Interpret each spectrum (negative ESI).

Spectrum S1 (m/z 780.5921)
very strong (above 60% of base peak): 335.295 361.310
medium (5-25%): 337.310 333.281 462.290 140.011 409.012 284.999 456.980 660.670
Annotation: Peaks explained: 361.310 C24H41O2-, 337.310 C22H41O2-, 335.295 C22H39O2-, 140.011 C2H7NO4P-. C45H83NO7P-; most likely C45H84NO7P as [M-H]-. No structure assigned. Class: Glycerophospholipids. (p = 0.92). RT 14.8 min. CE 40.

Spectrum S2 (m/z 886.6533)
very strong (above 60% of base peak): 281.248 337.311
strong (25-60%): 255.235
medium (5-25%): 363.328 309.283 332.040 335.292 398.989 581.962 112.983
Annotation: Fragments: 337.311 C22H41O2-, 281.248 C18H33O2-. [M+HCOO]- of PC 18:1_22:1, C48H92NO8P (rule-based lipid annotation). Chain lengths come from the fragments; sn-positions and double-bond positions are open. RT 15.1 min. CE 40.

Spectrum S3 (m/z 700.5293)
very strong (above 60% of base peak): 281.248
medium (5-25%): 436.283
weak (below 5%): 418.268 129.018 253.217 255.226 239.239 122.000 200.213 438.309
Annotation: Fragment formulas: 436.283 C21H43NO6P-, 281.248 C18H33O2-. C39H75NO7P-; most likely C39H76NO7P as [M-H]-. No structure assigned. Class: Glycerophospholipids. (p = 0.96). RT 13.8 min. CE 40.

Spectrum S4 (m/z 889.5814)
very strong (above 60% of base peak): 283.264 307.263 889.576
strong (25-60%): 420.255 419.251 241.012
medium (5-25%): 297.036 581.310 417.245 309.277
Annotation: Peaks explained: 307.263 C20H35O2-, 283.264 C18H35O2-. Head-group and chain ions give phosphatidylinositol: PI 18:0_20:2, C47H87O13P, [M-H]-. RT 13.5 min. CE 40.

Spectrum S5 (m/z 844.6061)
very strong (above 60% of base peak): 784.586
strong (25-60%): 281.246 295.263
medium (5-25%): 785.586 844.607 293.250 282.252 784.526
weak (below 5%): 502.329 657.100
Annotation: Fragment formulas: 784.586 C44H83NO8P-, 502.329 C26H49NO6P-, 295.263 C19H35O2-. Head-group and chain ions give phosphatidylcholine: PC 18:1_19:1, C45H86NO8P, [M+HCOO]-. Double-bond positions are not determined. RT 13.9 min. CE 20.

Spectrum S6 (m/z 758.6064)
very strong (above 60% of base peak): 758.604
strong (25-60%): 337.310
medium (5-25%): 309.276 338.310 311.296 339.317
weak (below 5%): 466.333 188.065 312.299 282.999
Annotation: C43H85NO7P-; most likely C43H86NO7P as [M-H]-. No structure assigned. Class: Glycerophospholipids. (p = 1.00). RT 15.4 min. CE 20.

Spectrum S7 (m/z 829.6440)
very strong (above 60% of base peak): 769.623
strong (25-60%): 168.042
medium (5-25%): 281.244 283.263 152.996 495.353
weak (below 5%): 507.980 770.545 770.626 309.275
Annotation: Fragments: 769.623 C44H86N2O6P-, 283.263 C18H35O2-, 168.042 C4H11NO4P-. [M+HCOO]- of SM 40:2;O2, C45H89N2O6P (rule-based lipid annotation). Sum composition; the individual chains are not resolved. RT 14.3 min. CE 40.

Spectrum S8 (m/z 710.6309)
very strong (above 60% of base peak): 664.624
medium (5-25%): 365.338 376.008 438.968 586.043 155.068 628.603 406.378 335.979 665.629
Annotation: Fragment formulas: 664.624 C42H82NO4-, 628.603 C42H78NO2-. The ion is C43H84NO6-. (p = 0.97). RT 15.0 min. CE 20.

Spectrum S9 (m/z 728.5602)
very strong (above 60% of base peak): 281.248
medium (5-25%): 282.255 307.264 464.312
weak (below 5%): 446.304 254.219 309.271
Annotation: Assigned ions: 307.264 C20H35O2-, 281.248 C18H33O2-. C41H79NO7P-; most likely C41H80NO7P as [M-H]-. No structure assigned. (p = 0.99). RT 14.0 min. CE 40.

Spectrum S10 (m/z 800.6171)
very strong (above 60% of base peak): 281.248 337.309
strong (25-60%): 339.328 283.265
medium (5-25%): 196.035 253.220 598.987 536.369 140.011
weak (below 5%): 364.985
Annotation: Level 3: PE 18:0_22:1 | C45H88NO8P | [M-H]-. RT 15.5 min. CE 40.

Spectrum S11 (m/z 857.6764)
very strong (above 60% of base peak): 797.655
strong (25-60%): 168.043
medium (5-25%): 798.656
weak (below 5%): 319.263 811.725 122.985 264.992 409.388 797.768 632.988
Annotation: Fragments: 797.655 C46H90N2O6P-, 168.043 C4H11NO4P-. SM 42:2;O2, C47H93N2O6P, [M+HCOO]-; sphingomyelin by its class-specific fragments. RT 15.1 min. CE 40.

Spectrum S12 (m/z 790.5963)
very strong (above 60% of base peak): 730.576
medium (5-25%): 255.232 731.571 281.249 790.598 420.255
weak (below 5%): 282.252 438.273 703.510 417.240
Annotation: Main product ions: 730.576 C41H81NO7P-, 255.232 C16H31O2-. C43H85NO9P-; most likely C42H84NO7P as [M+HCOO]-. No structure assigned. Class: Glycerophospholipids. (p = 0.94). RT 14.6 min. CE 20.

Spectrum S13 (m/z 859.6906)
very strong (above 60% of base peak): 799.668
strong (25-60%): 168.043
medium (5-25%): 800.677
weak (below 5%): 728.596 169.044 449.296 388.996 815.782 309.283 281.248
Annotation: Main product ions: 799.668 C46H92N2O6P-, 168.043 C4H11NO4P-. Level 3: SM 42:1;O2 | C47H95N2O6P | [M+HCOO]-. RT 16.0 min. CE 40.

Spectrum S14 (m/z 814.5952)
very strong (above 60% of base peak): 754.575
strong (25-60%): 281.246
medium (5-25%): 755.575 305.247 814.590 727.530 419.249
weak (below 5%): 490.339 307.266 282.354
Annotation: Assigned ions: 754.575 C43H81NO7P-, 305.247 C20H33O2-. C45H85NO9P-; most likely C44H84NO7P as [M+HCOO]-. No structure assigned. Class: Glycerophospholipids. (p = 0.93). RT 13.9 min. CE 20.

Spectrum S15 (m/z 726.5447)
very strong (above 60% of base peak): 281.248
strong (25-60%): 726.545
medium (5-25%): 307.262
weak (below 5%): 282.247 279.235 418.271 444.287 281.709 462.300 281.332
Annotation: [M-H]- of PE O-36:3, C41H78NO7P. (p = 0.96). RT 13.9 min. CE 20.

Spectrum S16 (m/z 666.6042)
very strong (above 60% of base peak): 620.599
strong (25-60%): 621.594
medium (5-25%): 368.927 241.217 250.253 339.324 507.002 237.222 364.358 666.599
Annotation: Peaks explained: 620.599 C40H78NO3-, 364.358 C24H46NO-, 250.253 C17H32N-, 241.217 C15H29O2-, 237.222 C16H29O-. The ion is C41H80NO5-. Class: Sphingolipids. (p = 0.98). RT 15.3 min. CE 20.

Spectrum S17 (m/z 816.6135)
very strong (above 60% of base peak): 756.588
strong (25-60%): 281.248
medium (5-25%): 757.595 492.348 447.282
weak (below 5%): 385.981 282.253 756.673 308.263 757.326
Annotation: Fragments: 756.588 C43H83NO7P-, 281.248 C18H33O2-. C45H87NO9P-; most likely C44H86NO7P as [M+HCOO]-. No structure assigned. Class: Glycerophospholipids. (p = 0.93). RT 14.0 min. CE 20.

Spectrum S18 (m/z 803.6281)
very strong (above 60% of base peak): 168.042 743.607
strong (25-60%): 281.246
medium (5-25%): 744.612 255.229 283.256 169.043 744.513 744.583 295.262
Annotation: Assigned ions: 743.607 C42H84N2O6P-, 168.042 C4H11NO4P-. sphingomyelin; SM 38:1;O2; C43H87N2O6P; [M+HCOO]-. RT 14.5 min. CE 40.

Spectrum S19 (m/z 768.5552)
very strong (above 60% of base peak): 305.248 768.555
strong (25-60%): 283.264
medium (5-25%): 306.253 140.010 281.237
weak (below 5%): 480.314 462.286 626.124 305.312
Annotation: Assigned ions: 305.248 C20H33O2-, 283.264 C18H35O2-. C43H79NO8P-; most likely C43H80NO8P as [M-H]-. No structure assigned. Class: Glycerophospholipids. (p = 0.98). RT 14.0 min. CE 20.

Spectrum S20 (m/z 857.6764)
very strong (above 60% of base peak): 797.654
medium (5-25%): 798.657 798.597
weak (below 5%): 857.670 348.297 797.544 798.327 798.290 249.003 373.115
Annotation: Main product ions: 798.597 C45H85NO8P-, 797.654 C46H90N2O6P-. Lipid: SM 42:2;O2 (C47H93N2O6P, [M+HCOO]-). RT 15.1 min. CE 20.

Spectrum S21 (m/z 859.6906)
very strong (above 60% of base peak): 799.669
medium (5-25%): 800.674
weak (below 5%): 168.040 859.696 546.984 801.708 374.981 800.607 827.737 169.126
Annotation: [M+HCOO]- of SM 42:1;O2, C47H95N2O6P. (p = 0.95). RT 16.0 min. CE 20.

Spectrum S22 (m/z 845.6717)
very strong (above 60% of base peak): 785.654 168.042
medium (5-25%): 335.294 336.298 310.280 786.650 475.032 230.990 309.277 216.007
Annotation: Fragments: 785.654 C45H90N2O6P-, 335.294 C22H39O2-, 216.007 C7H7NO5P-, 168.042 C4H11NO4P-. [M+HCOO]- of SM 41:1;O2, C46H93N2O6P (rule-based lipid annotation). RT 15.7 min. CE 40.

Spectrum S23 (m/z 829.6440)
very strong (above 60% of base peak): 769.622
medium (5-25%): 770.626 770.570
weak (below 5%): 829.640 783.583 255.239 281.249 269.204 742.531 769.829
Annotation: Peaks explained: 770.570 C43H81NO8P-, 769.622 C44H86N2O6P-. Lipid: SM 40:2;O2 (C45H89N2O6P, [M+HCOO]-). RT 14.3 min. CE 20.

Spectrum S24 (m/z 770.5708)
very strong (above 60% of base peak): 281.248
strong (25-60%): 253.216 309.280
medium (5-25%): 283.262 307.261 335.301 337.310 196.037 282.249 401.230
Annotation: Main product ions: 309.280 C20H37O2-, 283.262 C18H35O2-, 281.248 C18H33O2-, 253.216 C16H29O2-. phosphatidylethanolamine; PE 18:1_20:1; C43H82NO8P; [M-H]-. RT 14.3 min. CE 40.

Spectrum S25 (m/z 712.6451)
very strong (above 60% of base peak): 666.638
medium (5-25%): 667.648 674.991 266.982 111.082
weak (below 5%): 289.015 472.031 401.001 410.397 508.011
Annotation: Main product ions: 666.638 C42H84NO4-, 111.082 C7H11O-. The ion is C43H86NO6-. Class: Sphingolipids. (p = 0.95). RT 15.6 min. CE 20.

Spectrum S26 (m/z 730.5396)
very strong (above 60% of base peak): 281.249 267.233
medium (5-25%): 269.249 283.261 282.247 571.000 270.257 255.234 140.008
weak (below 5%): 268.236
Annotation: Level 3: PE 17:0_18:1 | C40H78NO8P | [M-H]-. RT 13.8 min. CE 40.

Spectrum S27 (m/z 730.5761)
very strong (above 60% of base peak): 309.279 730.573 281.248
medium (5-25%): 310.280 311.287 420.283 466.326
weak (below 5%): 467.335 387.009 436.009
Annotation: Assigned ions: 309.279 C20H37O2-, 281.248 C18H33O2-. C41H81NO7P-; most likely C41H82NO7P as [M-H]-. No structure assigned. Class: Glycerophospholipids. (p = 0.97). RT 14.7 min. CE 20.

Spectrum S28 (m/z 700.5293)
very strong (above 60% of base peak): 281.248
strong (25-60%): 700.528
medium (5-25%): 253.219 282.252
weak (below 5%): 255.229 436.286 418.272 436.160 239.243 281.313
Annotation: Main product ions: 418.272 C21H41NO5P-, 281.248 C18H33O2-. C39H76NO7P, seen as [M-H]-: PE O-34:2. Sum composition; the individual chains are not resolved. Compound class: ether phosphatidylethanolamine. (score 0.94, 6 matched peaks). RT 13.8 min. CE 20.

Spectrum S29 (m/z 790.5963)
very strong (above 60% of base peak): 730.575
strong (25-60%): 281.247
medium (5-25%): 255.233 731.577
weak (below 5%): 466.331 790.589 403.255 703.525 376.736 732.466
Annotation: Main product ions: 730.575 C41H81NO7P-, 281.247 C18H33O2-. C43H85NO9P-; most likely C42H84NO7P as [M+HCOO]-. No structure assigned. Class: Glycerophospholipids. (p = 0.97). RT 14.2 min. CE 20.

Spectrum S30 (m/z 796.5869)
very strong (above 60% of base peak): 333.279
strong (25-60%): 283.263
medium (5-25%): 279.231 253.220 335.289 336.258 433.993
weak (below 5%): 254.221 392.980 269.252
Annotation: Fragments: 333.279 C22H37O2-, 283.263 C18H35O2-. Level 3: PE 18:0_22:3 | C45H84NO8P | [M-H]-. RT 14.5 min. CE 40.

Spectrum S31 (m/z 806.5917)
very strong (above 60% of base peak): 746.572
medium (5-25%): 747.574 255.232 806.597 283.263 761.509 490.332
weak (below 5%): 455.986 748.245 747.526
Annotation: Peaks explained: 283.263 C18H35O2-, 255.232 C16H31O2-. Head-group and chain ions give phosphatidylcholine: PC 16:0_18:0, C42H84NO8P, [M+HCOO]-. RT 14.3 min. CE 20.

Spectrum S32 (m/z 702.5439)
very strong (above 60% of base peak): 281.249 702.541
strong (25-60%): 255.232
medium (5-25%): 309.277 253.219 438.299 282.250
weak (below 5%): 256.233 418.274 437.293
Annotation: Assigned ions: 438.299 C21H45NO6P-, 281.249 C18H33O2-, 255.232 C16H31O2-. C39H77NO7P-; most likely C39H78NO7P as [M-H]-. No structure assigned. Class: Glycerophospholipids. (p = 1.00). RT 14.0 min. CE 20.

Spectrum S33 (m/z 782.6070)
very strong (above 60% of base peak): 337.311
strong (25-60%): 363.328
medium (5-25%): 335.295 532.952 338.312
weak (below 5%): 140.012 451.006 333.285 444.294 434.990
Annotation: C45H85NO7P-; most likely C45H86NO7P as [M-H]-. No structure assigned. Class: Glycerophospholipids. (p = 0.95). RT 15.2 min. CE 40.

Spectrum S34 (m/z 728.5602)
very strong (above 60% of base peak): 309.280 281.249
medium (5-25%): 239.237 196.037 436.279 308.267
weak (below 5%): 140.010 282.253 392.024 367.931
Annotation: Fragments: 309.280 C20H37O2-, 281.249 C18H33O2-, 239.237 C16H31O-, 196.037 C5H11NO5P-. [M-H]- of PE O-36:2, C41H80NO7P. (p = 0.95). RT 14.6 min. CE 40.

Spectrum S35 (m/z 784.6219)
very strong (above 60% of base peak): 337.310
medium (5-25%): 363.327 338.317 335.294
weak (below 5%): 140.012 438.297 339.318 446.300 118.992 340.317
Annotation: Fragment formulas: 438.297 C21H45NO6P-, 337.310 C22H41O2-, 335.294 C22H39O2-, 140.012 C2H7NO4P-. The ion is C45H87NO7P-. Class: Glycerophospholipids. (p = 0.99). RT 15.4 min. CE 40.

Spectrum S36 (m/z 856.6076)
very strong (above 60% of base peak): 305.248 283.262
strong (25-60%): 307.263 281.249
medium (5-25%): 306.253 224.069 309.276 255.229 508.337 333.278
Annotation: Main product ions: 508.337 C25H51NO7P-, 307.263 C20H35O2-, 305.248 C20H33O2-, 283.262 C18H35O2-, 281.249 C18H33O2-, 224.069 C7H15NO5P-. C47H87NO10P-; most likely C46H86NO8P as [M+HCOO]-. No structure assigned. Class: Glycerophospholipids. (p = 0.94). RT 13.8 min. CE 40.

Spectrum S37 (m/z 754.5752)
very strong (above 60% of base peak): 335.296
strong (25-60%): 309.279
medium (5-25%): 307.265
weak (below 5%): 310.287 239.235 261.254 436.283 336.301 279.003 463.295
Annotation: Fragment formulas: 436.283 C21H43NO6P-, 335.296 C22H39O2-, 309.279 C20H37O2-. C43H81NO7P-; most likely C43H82NO7P as [M-H]-. No structure assigned. (p = 0.92). RT 14.7 min. CE 40.

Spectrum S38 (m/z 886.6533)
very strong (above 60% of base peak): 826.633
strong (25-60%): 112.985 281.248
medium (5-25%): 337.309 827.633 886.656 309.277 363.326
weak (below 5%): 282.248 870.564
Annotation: Peaks explained: 826.633 C47H89NO8P-, 337.309 C22H41O2-, 281.248 C18H33O2-. phosphatidylcholine; PC 40:2; C48H92NO8P; [M+HCOO]-. RT 15.1 min. CE 20.

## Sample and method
Instrument: Agilent 6560 Ion Mobility
Sample: run type: pooled QC; method: negative mode, DDA, reversed phase lipidomics; material: Kidney; chromatography: Reversed phase; Thermo Hypersil GOLD aQ (100 x 2.1mm,1.9um)
Study: Hypertonic stress promotes intracellular lipid accumulation via glutamine anaplerosis
